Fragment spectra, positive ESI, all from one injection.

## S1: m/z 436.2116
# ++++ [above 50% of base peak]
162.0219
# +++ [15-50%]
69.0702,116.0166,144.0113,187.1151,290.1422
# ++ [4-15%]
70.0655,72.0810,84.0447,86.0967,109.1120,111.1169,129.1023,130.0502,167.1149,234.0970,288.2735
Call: C18H34N3O7S+; most likely C18H33N3O7S as [M+H]+. No structure assigned. Likely class: Carboxylic acids and derivatives. Estimated probability 0.97. Eluted at 3.2 min.
Ranked candidates for C18H33N3O7S [M+H]+: NC(CCC(=O)NC(CSCCCCCCCCO)C(=O)NCC(=O)O)C(=O)O (in silico), p=0.09; CCCCCC(CCO)SCC(NC(=O)CCC(N)C(=O)O)C(=O)NCC(=O)O (in silico), p=0.06; none of these, p=0.85

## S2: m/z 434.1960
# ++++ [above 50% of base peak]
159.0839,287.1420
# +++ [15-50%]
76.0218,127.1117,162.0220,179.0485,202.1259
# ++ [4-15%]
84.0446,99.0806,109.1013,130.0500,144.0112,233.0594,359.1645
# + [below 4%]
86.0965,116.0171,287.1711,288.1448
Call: C18H32N3O7S+; most likely C18H31N3O7S as [M+H]+. No structure assigned. Likely class: Carboxylic acids and derivatives. Estimated probability 0.99. Eluted at 3.3 min.
Ranked candidates for C18H31N3O7S [M+H]+: CCCCCC(=O)CCSCC(NC(=O)CCC(N)C(=O)O)C(=O)NCC(=O)O (in silico), p=0.21; none of these, p=0.79

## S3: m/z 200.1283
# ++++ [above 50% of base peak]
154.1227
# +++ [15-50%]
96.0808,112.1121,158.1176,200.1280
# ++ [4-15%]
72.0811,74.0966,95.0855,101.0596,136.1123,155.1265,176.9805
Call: C10H18NO3+; most likely C10H17NO3 as [M+H]+. No structure assigned. Estimated probability 0.97. Eluted at 3.4 min.
Ranked candidates for C10H17NO3 [M+H]+: CC(=O)CC(C)=NC(C(=O)O)C(C)C (in silico), p=0.15; none of these, p=0.85

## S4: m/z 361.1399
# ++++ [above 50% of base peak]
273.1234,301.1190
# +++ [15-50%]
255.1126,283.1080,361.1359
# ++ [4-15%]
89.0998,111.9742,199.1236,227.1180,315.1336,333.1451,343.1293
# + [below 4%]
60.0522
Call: C18H21N2O6+; most likely C18H20N2O6 as [M+H]+. No structure assigned. Estimated probability 0.95. Eluted at 3.4 min.
Ranked candidates for C18H20N2O6 [M+H]+: CC1=C(CCC(=O)O)C(=Cc2[nH]c(C=O)c(C)c2CCC(=O)O)NC1=O (in silico), p=0.09; Cc1c(-c2[nH]c(C=O)c(CCC(=O)O)c2C)[nH]c(C=O)c1CCC(=O)O (in silico), p=0.03; Cc1c(C=O)[nH]c(-c2[nH]c(C=O)c(C)c2CCC(=O)O)c1CCC(=O)O (in silico), p=0.03; none of these, p=0.85

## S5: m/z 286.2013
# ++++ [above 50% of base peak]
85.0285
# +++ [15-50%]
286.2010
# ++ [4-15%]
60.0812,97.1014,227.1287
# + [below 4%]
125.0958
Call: The ion is C15H28NO4+. Likely class: Fatty Acyls. Estimated probability 1.00. Eluted at 3.4 min.

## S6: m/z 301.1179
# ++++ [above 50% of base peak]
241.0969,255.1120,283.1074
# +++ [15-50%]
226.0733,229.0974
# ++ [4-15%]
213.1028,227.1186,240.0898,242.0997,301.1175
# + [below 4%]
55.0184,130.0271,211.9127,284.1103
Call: C16H17N2O4+; most likely C16H16N2O4 as [M+H]+. No structure assigned. Estimated probability 0.92. Eluted at 3.6 min.
Ranked candidates for C16H16N2O4 [M+H]+: C=CC1=C(C)C(=CC2=NC(=O)C(CCC(=O)O)=C2C)NC1=O, p=0.16; none of these, p=0.84

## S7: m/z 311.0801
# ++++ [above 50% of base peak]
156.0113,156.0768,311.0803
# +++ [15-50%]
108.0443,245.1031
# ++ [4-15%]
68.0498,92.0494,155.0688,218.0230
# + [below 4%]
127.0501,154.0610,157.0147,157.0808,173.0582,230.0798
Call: Putatively Sulfadimethoxine (C12H14N4O4S, [M+H]+): COc1nc(NS(=O)(=O)c2ccc(N)cc2)cc(OC)n1 Could also be Sulfadoxine (COc1ncnc(NS(=O)(=O)c2ccc(N)cc2)c1OC). Class: Benzenoids / Benzene and substituted derivatives. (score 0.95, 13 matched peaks). Eluted at 3.6 min.

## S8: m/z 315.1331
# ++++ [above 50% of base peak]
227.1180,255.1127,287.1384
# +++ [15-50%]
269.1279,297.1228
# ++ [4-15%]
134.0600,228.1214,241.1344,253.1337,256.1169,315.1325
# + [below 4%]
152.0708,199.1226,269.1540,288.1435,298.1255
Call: C17H19N2O4+; most likely C17H18N2O4 as [M+H]+. No structure assigned. Likely class: Tetrapyrroles and derivatives. Estimated probability 0.81. Eluted at 3.8 min.
Ranked candidates for C17H18N2O4 [M+H]+: C=CC1=C(C)C(=O)NC1=Cc1[nH]c(C=O)c(CCC(=O)O)c1C, p=0.23; C=CC1=C(C)C(=Cc2[nH]c(C=O)c(CCC(=O)O)c2C)NC1=O, p=0.06; none of these, p=0.71

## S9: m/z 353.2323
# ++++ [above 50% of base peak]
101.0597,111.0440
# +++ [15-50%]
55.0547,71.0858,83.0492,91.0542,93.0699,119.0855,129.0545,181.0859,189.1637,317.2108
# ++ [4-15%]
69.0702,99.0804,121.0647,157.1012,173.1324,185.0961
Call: The ion is C20H33O5+. Estimated probability 1.00. Eluted at 3.9 min.

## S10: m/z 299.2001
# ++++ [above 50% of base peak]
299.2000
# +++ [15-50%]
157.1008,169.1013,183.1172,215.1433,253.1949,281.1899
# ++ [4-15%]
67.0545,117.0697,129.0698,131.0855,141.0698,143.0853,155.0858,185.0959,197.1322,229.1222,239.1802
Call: The ion is C20H27O2+. Estimated probability 1.00. Eluted at 3.9 min.

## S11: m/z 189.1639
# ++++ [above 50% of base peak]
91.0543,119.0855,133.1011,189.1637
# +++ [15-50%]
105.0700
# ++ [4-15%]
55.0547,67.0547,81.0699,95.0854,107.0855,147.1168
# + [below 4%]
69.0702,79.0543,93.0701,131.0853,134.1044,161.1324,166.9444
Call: The ion is C14H21+. Estimated probability 1.00. Eluted at 3.9 min.
Ranked candidates for C14H22O [M+H-H2O]+: C=CC=CC=CC=CC(O)CCCCC (in silico), p=0.05; none of these, p=0.95

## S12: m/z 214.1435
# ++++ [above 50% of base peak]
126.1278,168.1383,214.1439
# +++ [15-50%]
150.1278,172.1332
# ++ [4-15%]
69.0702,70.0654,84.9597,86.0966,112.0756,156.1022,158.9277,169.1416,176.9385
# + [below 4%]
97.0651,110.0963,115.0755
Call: C11H20NO3+; most likely C11H19NO3 as [M+H]+. No structure assigned. Estimated probability 0.97. Eluted at 3.9 min.
Ranked candidates for C11H19NO3 [M+H]+: 4-methyl-2-[[(Z)-4-oxopent-2-en-2-yl]amino]pentanoic acid, CC(=O)C=C(C)NC(CC(C)C)C(=O)O, p=0.30; CCC(C)C(NC(C)=CC(C)=O)C(=O)O (in silico), p=0.03; none of these, p=0.67

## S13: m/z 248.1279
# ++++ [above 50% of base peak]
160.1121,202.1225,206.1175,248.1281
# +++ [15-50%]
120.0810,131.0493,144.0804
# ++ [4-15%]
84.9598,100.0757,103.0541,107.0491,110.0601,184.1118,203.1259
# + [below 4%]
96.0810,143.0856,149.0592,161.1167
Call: C14H18NO3+; most likely C14H17NO3 as [M+H]+. No structure assigned. Likely class: Carboxylic acids and derivatives. Estimated probability 0.99. Eluted at 4.0 min.
Ranked candidates for C14H17NO3 [M+H]+: 2-(4-oxopent-2-en-2-ylamino)-3-phenylpropanoic acid, CC(=O)C=C(C)NC(Cc1ccccc1)C(=O)O, p=0.44; none of these, p=0.56

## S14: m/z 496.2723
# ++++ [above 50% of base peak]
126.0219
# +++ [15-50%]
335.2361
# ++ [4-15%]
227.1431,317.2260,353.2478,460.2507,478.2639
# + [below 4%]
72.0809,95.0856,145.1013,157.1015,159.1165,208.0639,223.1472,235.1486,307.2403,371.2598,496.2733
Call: C26H42NO6S+; most likely C26H41NO6S as [M+H]+. No structure assigned. Likely class: Steroids and steroid derivatives. Estimated probability 0.83. Eluted at 4.1 min.

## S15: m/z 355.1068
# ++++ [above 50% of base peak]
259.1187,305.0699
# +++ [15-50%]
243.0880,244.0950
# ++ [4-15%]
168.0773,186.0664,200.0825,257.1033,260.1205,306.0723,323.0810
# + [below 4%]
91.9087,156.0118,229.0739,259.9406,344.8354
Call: C14H19N4O5S+; most likely C14H18N4O5S as [M+H]+. No structure assigned. Estimated probability 0.97. Eluted at 4.1 min.

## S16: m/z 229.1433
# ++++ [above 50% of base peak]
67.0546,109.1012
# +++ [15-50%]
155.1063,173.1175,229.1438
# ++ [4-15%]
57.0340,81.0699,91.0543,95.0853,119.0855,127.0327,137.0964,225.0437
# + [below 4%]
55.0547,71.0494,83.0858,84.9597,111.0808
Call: C12H21O4+; most likely C12H20O4 as [M+H]+. No structure assigned. Estimated probability 0.95. Eluted at 4.2 min.

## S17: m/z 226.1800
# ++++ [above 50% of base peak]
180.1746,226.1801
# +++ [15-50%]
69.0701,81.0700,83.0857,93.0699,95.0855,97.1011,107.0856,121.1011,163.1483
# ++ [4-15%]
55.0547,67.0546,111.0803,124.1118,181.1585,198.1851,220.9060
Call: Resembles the [M+H-H2O]+ spectrum of FA 13:1;O2 (m/z 227.1642); the precursor differs by +HN -O. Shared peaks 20, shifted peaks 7. Ion formula C13H24NO2+. Most simply O replaced by NH (such as acid to amide), position undetermined. Treat the relationship as a lead only. Eluted at 4.3 min.

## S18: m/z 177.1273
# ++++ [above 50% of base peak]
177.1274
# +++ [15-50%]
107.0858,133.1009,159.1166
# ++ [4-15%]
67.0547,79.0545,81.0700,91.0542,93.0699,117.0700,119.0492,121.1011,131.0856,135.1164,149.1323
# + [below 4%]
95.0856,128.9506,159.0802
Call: The ion is C12H17O+. Estimated probability 1.00. Eluted at 4.4 min.

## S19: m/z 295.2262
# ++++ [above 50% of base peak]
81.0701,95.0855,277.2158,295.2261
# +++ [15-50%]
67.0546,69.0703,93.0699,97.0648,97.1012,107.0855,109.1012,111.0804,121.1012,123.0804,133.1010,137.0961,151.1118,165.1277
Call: The ion is C18H31O3+. Estimated probability 1.00. Eluted at 4.4 min.

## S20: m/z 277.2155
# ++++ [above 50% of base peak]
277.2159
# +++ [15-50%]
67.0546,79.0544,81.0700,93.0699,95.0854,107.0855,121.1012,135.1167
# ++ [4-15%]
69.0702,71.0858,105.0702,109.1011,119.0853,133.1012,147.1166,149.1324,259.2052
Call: The ion is C18H29O2+. Estimated probability 1.00. Possibly an in-source product of S19. Eluted at 4.4 min.

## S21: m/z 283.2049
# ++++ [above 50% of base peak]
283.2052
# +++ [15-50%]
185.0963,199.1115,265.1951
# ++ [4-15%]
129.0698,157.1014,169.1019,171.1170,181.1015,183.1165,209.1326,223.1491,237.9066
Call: Best ion formula, uncertain: C20H27O+. Estimated probability 0.87. Eluted at 4.4 min.

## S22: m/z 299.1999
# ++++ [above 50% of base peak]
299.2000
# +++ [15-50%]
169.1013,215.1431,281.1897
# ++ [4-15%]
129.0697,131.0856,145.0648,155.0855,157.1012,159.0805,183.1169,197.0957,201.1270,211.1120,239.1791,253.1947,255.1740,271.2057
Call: The ion is C20H27O2+. Estimated probability 1.00. Eluted at 4.5 min.

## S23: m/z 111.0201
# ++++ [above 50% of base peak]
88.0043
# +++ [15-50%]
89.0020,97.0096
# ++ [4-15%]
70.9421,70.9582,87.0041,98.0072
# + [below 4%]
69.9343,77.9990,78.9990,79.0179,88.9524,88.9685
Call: Unknown. Eluted at 4.7 min.

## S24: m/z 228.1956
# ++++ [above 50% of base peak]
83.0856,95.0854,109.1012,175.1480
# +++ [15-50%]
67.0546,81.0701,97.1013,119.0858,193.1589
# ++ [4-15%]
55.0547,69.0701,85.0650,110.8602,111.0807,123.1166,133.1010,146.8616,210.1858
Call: The ion is C13H26NO2+. Estimated probability 1.00. Eluted at 4.7 min.

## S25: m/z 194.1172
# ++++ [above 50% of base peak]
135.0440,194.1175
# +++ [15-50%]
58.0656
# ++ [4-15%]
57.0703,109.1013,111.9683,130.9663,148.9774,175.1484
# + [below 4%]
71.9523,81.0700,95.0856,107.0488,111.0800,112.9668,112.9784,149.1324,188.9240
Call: The ion is C11H16NO2+. Estimated probability 1.00. Eluted at 4.7 min.
Ranked candidates for C11H16NO2 [M]+: (4-carboxyphenyl)methyl-trimethylazanium, C[N+](C)(C)Cc1ccc(C(=O)O)cc1, p=0.38; none of these, p=0.62

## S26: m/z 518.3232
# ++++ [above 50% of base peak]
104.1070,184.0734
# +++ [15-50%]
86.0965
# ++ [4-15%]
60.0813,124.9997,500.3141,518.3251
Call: Level 3: LPC 18:3 | C26H48NO7P | [M+H]+. The chain is known only by its carbons and double bonds. Eluted at 4.8 min.

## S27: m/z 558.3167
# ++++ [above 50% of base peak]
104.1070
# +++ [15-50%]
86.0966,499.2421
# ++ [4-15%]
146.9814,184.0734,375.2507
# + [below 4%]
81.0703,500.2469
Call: C26H50NNaO8P+; most likely C26H50NO8P as [M+Na]+. No structure assigned. Likely class: Glycerophospholipids. Estimated probability 0.98. Eluted at 4.8 min.

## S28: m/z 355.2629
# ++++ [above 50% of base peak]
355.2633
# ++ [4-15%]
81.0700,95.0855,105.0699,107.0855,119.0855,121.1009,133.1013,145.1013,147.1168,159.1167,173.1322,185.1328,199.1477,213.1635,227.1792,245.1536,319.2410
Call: The ion is C24H35O2+. Likely class: Steroids and steroid derivatives. Estimated probability 1.00. Eluted at 4.9 min.

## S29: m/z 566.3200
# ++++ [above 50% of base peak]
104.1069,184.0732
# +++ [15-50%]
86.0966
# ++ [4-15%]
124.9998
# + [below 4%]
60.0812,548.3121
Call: The ion is C28H50NNaO7P+. Likely class: Glycerophospholipids. Estimated probability 0.98. Eluted at 5.0 min.

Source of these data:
Sample origin: Mus musculus
MS platform: Q Exactive
Preparation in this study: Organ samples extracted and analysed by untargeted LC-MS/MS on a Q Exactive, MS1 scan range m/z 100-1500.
Material: lung
Sex: female
Project: ABX 3D Mouse Plates 22-28
